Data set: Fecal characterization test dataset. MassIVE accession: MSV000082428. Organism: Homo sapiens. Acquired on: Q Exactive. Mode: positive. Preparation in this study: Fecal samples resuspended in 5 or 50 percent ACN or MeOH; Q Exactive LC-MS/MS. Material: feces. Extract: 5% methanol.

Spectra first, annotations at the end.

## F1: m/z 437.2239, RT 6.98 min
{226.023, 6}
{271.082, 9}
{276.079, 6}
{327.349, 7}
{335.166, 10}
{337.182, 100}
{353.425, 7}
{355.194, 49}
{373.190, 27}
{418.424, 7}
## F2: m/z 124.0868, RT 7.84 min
{79.018, 1}
{80.050, 1} "C5H6N+ (CH4N2 lost)"
{81.070, 2}
{83.060, 6} "C4H7N2+ (C2H3N lost)"
{84.044, 1}
{84.056, 1} "C3H6N3+ (C3H4 lost)"
{95.049, 1}
{96.044, 1}
{107.060, 3} "C6H7N2+ (NH3 lost)"
{124.087, 100} "precursor"
## F3: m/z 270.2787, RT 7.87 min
{57.070, 19} "C4H9+"
{71.086, 21} "C5H11+"
{150.862, 3}
{158.154, 33} "C9H20NO+"
{180.129, 2}
{270.279, 100} "precursor"
## F4: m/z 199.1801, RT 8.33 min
{74.097, 100} "C4H12N+"
{83.085, 6} "C6H11+"
{90.977, 5}
{91.054, 36} "C7H7+"
{100.076, 26} "C5H10NO+ (C6H13N lost)"
{102.092, 5} "C5H12NO+ (C6H11N lost)"
{115.862, 4}
{115.964, 5}
{116.961, 6}
{117.959, 56}
{119.946, 5}
{135.970, 22}
{158.154, 19} "C9H20NO+ (C2H3N lost)"
{199.180, 24} "precursor"
## F5: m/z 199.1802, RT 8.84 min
{74.097, 100} "C4H12N+"
{76.933, 4}
{83.086, 6} "C6H11+"
{90.976, 6}
{91.054, 45} "C7H7+"
{92.057, 7}
{100.076, 32} "C5H10NO+ (C6H13N lost)"
{102.091, 4}
{115.964, 4}
{117.959, 30}
{135.970, 13}
{141.089, 3}
{158.154, 23} "C9H20NO+ (C2H3N lost)"
{199.181, 29} "precursor"

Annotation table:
F1 (437.2239): Not annotated.
F2 (124.0868): Composition C6H10N3+; not identified further.
F3 (270.2787): Likely formula C17H35NO ([M+H]+, ion C17H36NO+).
Ranked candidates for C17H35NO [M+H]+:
  N,N-bis(2-ethylhexyl)formamide, CCCCC(CC)CN(C=O)CC(CC)CCCC: 28%
  N,N-dioctylformamide, CCCCCCCCN(C=O)CCCCCCCC: 6%
  N-octylnonanamide, CCCCCCCCNC(=O)CCCCCCCC: 4%
  not listed: 62%
F4 (199.1801): Likely formula C11H22N2O ([M+H]+, ion C11H23N2O+). Class: Organic carbonic acids and derivatives.
Ranked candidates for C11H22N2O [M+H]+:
  3-cyclohexyl-1,1-diethylurea, CCN(CC)C(=O)NC1CCCCC1: 38%
  not listed: 62%
F5 (199.1802): Likely formula C11H22N2O ([M+H]+, ion C11H23N2O+). Class: Organic carbonic acids and derivatives.
Ranked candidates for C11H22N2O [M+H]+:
  3-cyclohexyl-1,1-diethylurea, CCN(CC)C(=O)NC1CCCCC1: 38%
  not listed: 62%
